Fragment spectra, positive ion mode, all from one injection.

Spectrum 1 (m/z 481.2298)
60.0453  6 = C2H6NO+
86.0972  22 = C5H12N+
87.0561  5 = C3H7N2O+
120.0812  100 = C8H10N+
173.1288  28 = C8H17N2O2+
201.1237  13 = C9H17N2O3+
281.1134  27 = C13H17N2O5+
What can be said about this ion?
C22H33N4O8+; most likely C22H32N4O8 as [M+H]+. No structure assigned. Confidence 0.99. CE 27.5.
Structure candidates for C22H32N4O8 [M+H]+, most likely first: 0.15 CC(C)CC(NC(=O)C(N)CO)C(=O)NC(Cc1ccccc1)C(=O)NC(CC(=O)O)C(=O)O (in silico) | 0.06 CCC(C)C(NC(=O)C(N)CO)C(=O)NC(Cc1ccccc1)C(=O)NC(CC(=O)O)C(=O)O (in silico) | 0.79 something else

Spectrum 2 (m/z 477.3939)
55.0552  11 = C4H7+
57.0708  30 = C4H9+
69.0708  22 = C5H9+
71.0864  21 = C5H11+
81.0705  18 = C6H9+
83.0862  15 = C6H11+
85.1020  12 = C6H13+
95.0861  17 = C7H11+
109.0654  10 = C7H9O+
123.0807  10 = C8H11O+
125.0600  14 = C7H9O2+
127.0756  34 = C7H11O2+
139.0755  100 = C8H11O2+
177.0911  14 = C11H13O2+
347.3309  14 = C24H43O+
417.3728  14 = C28H49O2+ (C2H4O2 lost)
445.3674  26 = C29H49O3+ (CH4O lost)
477.3943  46 = precursor
What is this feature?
Ion formula C30H53O4+; adduct and structure open. Confidence 0.98. CE 27.5.

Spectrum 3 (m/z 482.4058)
57.0709  63 = C4H9+
69.0708  8 = C5H9+
71.0864  61 = C5H11+
73.0657  4 = C4H9O+
85.1019  38 = C6H13+
89.0604  100
99.1176  8 = C7H15+
111.1175  5 = C8H15+
113.1330  4 = C8H17+
133.0862  67
177.1122  25
195.1232  6 = C8H19O5+
239.1486  5 = C10H23O6+
283.1753  34 = C12H27O7+
465.3796  31 = C25H53O7+ (NH3 lost)
What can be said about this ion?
C25H56NO7+; most likely C25H52O7 as [M+NH4]+. No structure assigned. Class: Organooxygen compounds. Confidence 0.92. CE 27.5.
Structure candidates for C25H52O7 [M+NH4]+, most likely first: 0.30 CCCCCCCCCCCCCOCCOCCOCCOCCOCCOCCO | 0.10 CC(C)CCCCCCCCCCOCCOCCOCCOCCOCCOCCO | 0.60 something else

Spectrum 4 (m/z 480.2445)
67.0551  8 = C5H7+
79.0551  10 = C6H7+
81.0341  5 = C5H5O+
81.0707  9 = C6H9+
83.0863  6 = C6H11+
91.0549  4 = C7H7+
93.0706  17 = C7H9+
95.0498  6 = C6H7O+
95.0862  16 = C7H11+
107.0498  4 = C7H7O+
107.0860  12 = C8H11+
121.1017  7 = C9H13+
135.1171  26 = C10H15+
145.1013  12 = C11H13+
163.1121  38 = C11H15O+
181.1232  7 = C11H17O2+
227.1281  43 = C12H19O4+
283.1543  100 = C15H23O5+
Annotation?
C21H38NO11+; most likely C21H34O11 as [M+NH4]+. No structure assigned. Confidence 0.98. CE 27.5.

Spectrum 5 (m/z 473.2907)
55.0552  21 = C4H7+
67.0552  61 = C5H7+
79.0550  65 = C6H7+
81.0343  100 = C5H5O+
81.0707  42 = C6H9+
83.0863  20 = C6H11+
91.0549  63 = C7H7+
93.0706  47 = C7H9+
95.0498  36 = C6H7O+
95.0862  23 = C7H11+
105.0705  42 = C8H9+
107.0861  18 = C8H11+
119.0860  29 = C9H11+
129.0701  25 = C10H9+
147.1171  29 = C11H15+
171.1170  18 = C13H15+
193.1227  27 = C12H17O2+
473.2928  57 = precursor
Identity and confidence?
Ion formula C28H41O6+; adduct and structure open. Confidence 0.98. CE 27.5.

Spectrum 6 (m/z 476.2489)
69.0707  6 = C5H9+
81.0342  4 = C5H5O+
85.0291  9 = C4H5O2+
87.0084  5 = C3H3O3+
95.0860  5 = C7H11+
105.0704  7 = C8H9+
119.0859  30 = C9H11+
127.0394  5 = C6H7O3+
133.1014  27 = C10H13+
175.1483  100 = C13H19+
193.1601  5 = C13H21O+
Annotation?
C22H38NO10+; most likely C22H34O10 as [M+NH4]+. No structure assigned. Class: Prenol lipids. Confidence 0.98. CE 27.5.

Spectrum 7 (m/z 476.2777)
55.0552  9 = C4H7+
62.0610  38 = C2H8NO+
67.0551  32 = C5H7+
69.0708  9 = C5H9+
79.0550  21 = C6H7+
81.0707  30 = C6H9+
91.0549  12 = C7H7+
93.0705  26 = C7H9+
95.0862  21 = C7H11+
98.9847  10 = H4O4P+
105.0706  8 = C8H9+
107.0861  11 = C8H11+
109.1017  8 = C8H13+
119.0860  7 = C9H11+
121.1016  8 = C9H13+
261.2216  9 = C18H29O+
304.2642  18 = C20H34NO+
335.2582  100 = C21H35O3+
Annotation?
[M+H]+ of LPE 18:3, C23H42NO7P (rule-based lipid annotation). CE 27.5.

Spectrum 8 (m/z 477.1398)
271.0604  8 = C15H11O5+
299.0552  31 = C16H11O6+
300.0630  8
315.0864  100 = C17H15O6+
Annotation?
C23H25O11+; most likely C23H24O11 as [M+H]+. No structure assigned. Class: Flavonoids. Confidence 0.97. CE 27.5.

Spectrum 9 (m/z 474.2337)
69.0343  9 = C4H5O+
70.0660  16
81.0342  10 = C5H5O+
85.0291  19 = C4H5O2+
91.0548  8 = C7H7+
97.0652  11 = C6H9O+
105.0702  14 = C8H9+
107.0859  11 = C8H11+
109.0653  72 = C7H9O+
109.1015  21 = C8H13+
123.0809  10 = C8H11O+
127.0392  13 = C6H7O3+
131.0859  25 = C10H11+
133.1013  50 = C10H13+
135.0805  32 = C9H11O+
173.1327  48 = C13H17+
191.1431  100 = C13H19O+
209.1538  51 = C13H21O2+
What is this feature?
C22H36NO10+; most likely C22H32O10 as [M+NH4]+. No structure assigned. Confidence 0.97. CE 27.5.

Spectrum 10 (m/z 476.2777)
55.0551  8 = C4H7+
57.0344  7 = C3H5O+
67.0551  30 = C5H7+
69.0707  8 = C5H9+
79.0550  17 = C6H7+
81.0706  27 = C6H9+
91.0549  7 = C7H7+
93.0705  16 = C7H9+
95.0861  20 = C7H11+
105.0704  5 = C8H9+
107.0860  8 = C8H11+
109.1016  7 = C8H13+
121.1014  6 = C9H13+
335.2581  100 = C21H35O3+
Best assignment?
lysophosphatidylethanolamine; LPE 18:3; C23H42NO7P; [M+H]+. Double-bond position and branching are not determined. CE 27.5.

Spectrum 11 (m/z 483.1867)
69.0707  24 = C5H9+
79.0549  10 = C6H7+
97.0654  88 = C6H9O+
117.0339  4 = C8H5O+
133.0287  4 = C8H5O2+
135.0444  7 = C8H7O2+
145.0286  7 = C9H5O2+
159.0443  9 = C10H7O2+
161.0236  30 = C9H5O3+
163.0392  63 = C9H7O3+
173.0236  59
191.0339  9 = C10H7O4+
215.0704  100 = C13H11O3+
233.0811  5 = C13H13O4+
241.0864  17 = C15H13O3+
259.0968  31 = C15H15O4+
273.1124  16 = C16H17O4+
291.1229  100 = C16H19O5+
Which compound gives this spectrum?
C23H31O11+; most likely C23H30O11 as [M+H]+. No structure assigned. Confidence 0.92. CE 27.5.

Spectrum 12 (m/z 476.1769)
124.0760  5 = C7H10NO+
134.0603  50 = C8H8NO+
152.0708  100 = C8H10NO2+
170.0814  49 = C8H12NO3+
458.1674  6 = C20H28NO11+ (H2O lost)
476.1769  30 = precursor
Which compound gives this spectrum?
C20H30NO12+; most likely C20H29NO12 as [M+H]+. No structure assigned. Confidence 0.92. CE 27.5.
Structure candidates for C20H29NO12 [M+H]+, most likely first: 0.27 NC(=O)C(OC1OC(COC2OC(CO)C(O)C(O)C2O)C(O)C(O)C1O)c1ccccc1 | 0.10 CNc1ccccc1C(=O)OC1OC(COC2OC(CO)C(O)C(O)C2O)C(O)C(O)C1O (in silico) | 0.63 something else

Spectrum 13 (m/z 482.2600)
67.0551  9 = C5H7+
79.0551  9 = C6H7+
81.0343  35 = C5H5O+
81.0707  9 = C6H9+
83.0863  12 = C6H11+
85.0291  12 = C4H5O2+
91.0549  10 = C7H7+
95.0497  14 = C6H7O+
105.0704  8 = C8H9+
111.0808  9 = C7H11O+
133.1014  8 = C10H13+
147.1171  8 = C11H15+
157.1015  9 = C12H13+
175.1119  10 = C12H15O+
193.1226  44 = C12H17O2+
211.1331  39 = C12H19O3+
267.1596  14
285.1698  100 = C15H25O5+
What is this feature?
C21H40NO11+; most likely C21H36O11 as [M+NH4]+. No structure assigned. Confidence 0.97. CE 27.5.

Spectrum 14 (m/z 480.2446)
69.0344  40 = C4H5O+
81.0343  33 = C5H5O+
81.0707  31 = C6H9+
85.0291  93 = C4H5O2+
87.0084  41 = C3H3O3+
95.0862  40 = C7H11+
97.0290  29 = C5H5O2+
99.0447  17 = C5H7O2+
105.0188  33 = C3H5O4+
109.0289  36 = C6H5O2+
119.0860  18 = C9H11+
127.0393  62 = C6H7O3+
145.0497  22 = C6H9O4+
159.0291  16 = C6H7O5+
161.1328  69 = C12H17+
179.1433  100 = C12H19O+
197.1539  52 = C12H21O2+
231.0506  15 = C9H11O7+
Identity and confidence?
C21H38NO11+; most likely C21H34O11 as [M+NH4]+. No structure assigned. Confidence 0.97. CE 27.5.

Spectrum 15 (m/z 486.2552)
69.0343  8 = C4H5O+
70.0660  9
71.0499  8 = C4H7O+
85.0291  46 = C4H5O2+
86.0972  6
97.0290  12 = C5H5O2+
109.0288  5 = C6H5O2+
127.0391  10 = C6H7O3+
127.1120  23 = C8H15O+
145.0497  17 = C6H9O4+
145.1225  100 = C8H17O2+
163.0602  5 = C6H11O5+
Identity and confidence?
C20H40NO12+; most likely C20H36O12 as [M+NH4]+. No structure assigned. Class: Fatty Acyls. Confidence 0.97. CE 27.5.

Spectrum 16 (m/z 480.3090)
55.0552  13 = C4H7+
57.0342  6 = C3H5O+
57.0707  5 = C4H9+
62.0609  25 = C2H8NO+
67.0551  10 = C5H7+
69.0707  16 = C5H9+
79.0549  5 = C6H7+
81.0706  13 = C6H9+
83.0863  12 = C6H11+
93.0706  6 = C7H9+
95.0862  14 = C7H11+
97.1018  6 = C7H13+
98.9846  7 = H4O4P+
107.0858  4 = C8H11+
109.1017  6 = C8H13+
155.0106  8 = C3H8O5P+
308.2953  12 = C20H38NO+
339.2897  100 = C21H39O3+
Best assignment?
Level 3: LPE 18:1 | C23H46NO7P | [M+H]+. CE 27.5.

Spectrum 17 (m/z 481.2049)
119.0859  6 = C9H11+
133.1012  7 = C10H13+
175.1484  5 = C13H19+
245.0636  4 = C8H14NaO7+
289.0533  79 = C9H14NaO9+
437.2151  15 = C21H34NaO8+ (CO2 lost)
463.1946  24 = C22H32NaO9+ (H2O lost)
481.2052  100 = precursor
Which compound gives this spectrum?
C22H34NaO10+; most likely C22H34O10 as [M+Na]+. No structure assigned. Confidence 0.97. CE 27.5.

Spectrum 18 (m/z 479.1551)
85.0292  21 = C4H5O2+
121.0288  15 = C7H5O2+
153.0184  18 = C7H5O4+
165.0185  49 = C8H5O4+
177.0186  11 = C9H5O4+
183.0292  13 = C8H7O5+
191.0339  21 = C10H7O4+
191.0704  15 = C11H11O3+
195.0291  100 = C9H7O5+
219.0290  37 = C11H7O5+
231.0290  19 = C12H7O5+
249.0399  17 = C12H9O6+
261.0396  22 = C13H9O6+
279.0507  16 = C13H11O7+
297.0607  17
329.1022  27 = C18H17O6+
359.1118  10
383.1124  17 = C21H19O7+ (C2H8O4 lost)
Which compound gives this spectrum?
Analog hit: Hemiphloin | O=C1CC(c2ccc(O)cc2)Oc2cc(O)c(C3OC(CO)C(O)C(O)C3O)c(O)c21 | [M+H]+ | delta +44.0262 | +C2H4O. Formula C23H26O11, [M+H]+. Treat the relationship as a lead only. CE 27.5.

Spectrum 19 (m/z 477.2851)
55.0551  77 = C4H7+
67.0551  79 = C5H7+
79.0550  91 = C6H7+
81.0343  100 = C5H5O+
81.0706  71 = C6H9+
83.0864  50 = C6H11+
91.0549  90 = C7H7+
93.0706  43 = C7H9+
95.0497  46 = C6H7O+
97.1019  51 = C7H13+
105.0704  50 = C8H9+
107.0497  46 = C7H7O+
107.0860  43 = C8H11+
193.1225  67 = C12H17O2+
367.2267  60 = C24H31O3+
385.2374  93 = C24H33O4+ (C3H8O3 lost)
459.2751  95 = C27H39O6+ (H2O lost)
477.2856  85 = precursor
What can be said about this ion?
Ion formula C27H41O7+; adduct and structure open. Confidence 0.95. CE 27.5.

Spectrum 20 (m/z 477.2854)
55.0552  66 = C4H7+
67.0551  52 = C5H7+
79.0551  65 = C6H7+
81.0707  52 = C6H9+
83.0863  33 = C6H11+
91.0549  43 = C7H7+
93.0706  31 = C7H9+
97.1018  51 = C7H13+
105.0704  30 = C8H9+
107.0496  40 = C7H7O+
107.0860  33 = C8H11+
121.0653  30 = C8H9O+
125.0964  43 = C8H13O+
367.2272  51 = C24H31O3+
385.2377  100 = C24H33O4+ (C3H8O3 lost)
403.2485  30 = C24H35O5+ (C3H6O2 lost)
459.2742  78 = C27H39O6+ (H2O lost)
477.2843  45 = precursor
What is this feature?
Ion formula C27H41O7+; adduct and structure open. Confidence 0.95. CE 27.5.

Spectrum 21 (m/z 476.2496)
55.0552  9 = C4H7+
67.0551  7 = C5H7+
69.0708  12 = C5H9+
79.0553  8 = C6H7+
81.0707  12 = C6H9+
83.0864  6 = C6H11+
85.0291  8 = C4H5O2+
91.0547  5 = C7H7+
93.0705  14 = C7H9+
95.0862  23 = C7H11+
97.0291  6 = C5H5O2+
107.0862  20 = C8H11+
109.1017  11 = C8H13+
121.1016  23 = C9H13+
127.0400  6 = C6H7O3+
135.1171  10 = C10H15+
175.1486  6 = C13H19+
177.1641  100 = C13H21+
Which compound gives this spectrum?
C22H38NO10+; most likely C22H34O10 as [M+NH4]+. No structure assigned. Confidence 0.96. CE 27.5.

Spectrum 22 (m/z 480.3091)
60.0817  18 = C3H10N+
71.0738  7
86.0971  51 = C5H12N+
98.9847  5 = H4O4P+
104.1075  100 = C5H14NO+
125.0001  28 = C2H6O4P+
184.0735  97 = C5H15NO4P+
462.2982  8 = C23H45NO6P+ (H2O lost)
480.3092  22 = precursor
Identity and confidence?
lysophosphatidylcholine; LPC 15:1; C23H46NO7P; [M+H]+. CE 27.5.

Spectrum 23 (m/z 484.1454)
85.0292  4 = C4H5O2+
127.0393  6 = C6H7O3+
132.0446  5 = C8H6NO+
178.0501  100 = C9H8NO3+
Annotation?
Ion formula probably C21H26NO12+. Confidence 0.71. CE 27.5.

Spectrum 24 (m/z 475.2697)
55.0552  33 = C4H7+
67.0551  41 = C5H7+
79.0550  40 = C6H7+
81.0342  19 = C5H5O+
81.0706  30 = C6H9+
83.0864  15 = C6H11+
91.0549  31 = C7H7+
93.0704  21 = C7H9+
95.0861  19 = C7H11+
97.1018  19 = C7H13+
105.0703  17 = C8H9+
161.0600  36 = C10H9O2+
289.1438  23 = C17H21O4+
365.2114  23 = C24H29O3+
383.2222  96 = C24H31O4+ (C3H8O3 lost)
401.2323  43 = C24H33O5+ (C3H6O2 lost)
457.2595  65 = C27H37O6+ (H2O lost)
475.2697  100 = precursor
Annotation?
Ion formula C27H39O7+; adduct and structure open. Confidence 0.97. CE 27.5.

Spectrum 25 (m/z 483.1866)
69.0708  14 = C5H9+
79.0551  11 = C6H7+
97.0655  30 = C6H9O+
111.0807  4 = C7H11O+
133.0287  7 = C8H5O2+
135.0443  5 = C8H7O2+
145.0285  5 = C9H5O2+
159.0444  4 = C10H7O2+
161.0236  9 = C9H5O3+
163.0393  28 = C9H7O3+
173.0237  90
177.0547  7 = C10H9O3+
191.0339  10 = C10H7O4+
215.0705  82 = C13H11O3+
241.0866  23 = C15H13O3+
259.0969  46 = C15H15O4+
273.1125  100 = C16H17O4+
291.1243  5 = C16H19O5+
Identity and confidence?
C23H31O11+; most likely C23H30O11 as [M+H]+. No structure assigned. Confidence 0.75. CE 27.5.

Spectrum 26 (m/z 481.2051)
119.0857  7 = C9H11+
133.1017  5 = C10H13+
175.1487  7 = C13H19+
245.0634  7 = C8H14NaO7+
284.1567  6
289.0533  100 = C9H14NaO9+
319.0282  5
368.1792  5
419.2051  7 = C21H32NaO7+ (CH2O3 lost)
463.1944  52 = C22H32NaO9+ (H2O lost)
481.2023  35 = precursor
Best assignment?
C22H34NaO10+; most likely C22H34O10 as [M+Na]+. No structure assigned. Confidence 0.96. CE 27.5.

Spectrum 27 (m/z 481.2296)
60.0453  5 = C2H6NO+
86.0971  22 = C5H12N+
87.0560  6 = C3H7N2O+
120.0811  100 = C8H10N+
173.1288  24 = C8H17N2O2+
201.1235  11 = C9H17N2O3+
281.1135  27 = C13H17N2O5+
What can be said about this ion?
C22H33N4O8+; most likely C22H32N4O8 as [M+H]+. No structure assigned. Class: Polypeptides. Confidence 0.99. CE 27.5.
Structure candidates for C22H32N4O8 [M+H]+, most likely first: 0.15 CC(C)CC(NC(=O)C(N)CO)C(=O)NC(Cc1ccccc1)C(=O)NC(CC(=O)O)C(=O)O (in silico) | 0.06 CCC(C)C(NC(=O)C(N)CO)C(=O)NC(Cc1ccccc1)C(=O)NC(CC(=O)O)C(=O)O (in silico) | 0.79 something else

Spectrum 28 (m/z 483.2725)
55.0551  25 = C4H7+
57.0344  7 = C3H5O+
57.0709  13 = C4H9+
67.0551  5 = C5H7+
69.0707  28 = C5H9+
71.0863  8 = C5H11+
81.0705  7 = C6H9+
83.0863  23 = C6H11+
95.0860  5 = C7H11+
97.1016  17 = C7H13+
98.9848  17 = H4O4P+
111.1170  5 = C8H15+
155.0105  8 = C3H8O5P+
311.2585  100 = C19H35O3+
447.2522  6 = C22H40O7P+ (2 H2O lost)
Which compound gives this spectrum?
C22H44O9P+; most likely C22H43O9P as [M+H]+. No structure assigned. Class: Glycerophospholipids. Confidence 0.97. CE 27.5.

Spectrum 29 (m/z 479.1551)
85.0291  21 = C4H5O2+
121.0288  15 = C7H5O2+
153.0184  20 = C7H5O4+
165.0184  46 = C8H5O4+
177.0187  12 = C9H5O4+
183.0292  13 = C8H7O5+
191.0342  24 = C10H7O4+
191.0702  14 = C11H11O3+
195.0291  100 = C9H7O5+
219.0289  39 = C11H7O5+
231.0290  18 = C12H7O5+
249.0396  18 = C12H9O6+
257.0447  22
261.0396  21 = C13H9O6+
279.0504  13 = C13H11O7+
297.0621  16
329.1025  20 = C18H17O6+
383.1129  15 = C21H19O7+ (C2H8O4 lost)
Annotation?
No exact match. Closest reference: Hemiphloin, O=C1CC(c2ccc(O)cc2)Oc2cc(O)c(C3OC(CO)C(O)C(O)C3O)c(O)c21 ([M+H]+ 435.1286), shifted by +44.0262 (+C2H4O). So [M+H]+ of C23H26O11. The scaffold is a hypothesis. CE 27.5.

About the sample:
Species named by the depositors: Juncus setchuensis
MS platform: Q Exactive
Title: Reference metabolome of Juncus setchuensis, several tissues, redundant spectra removed
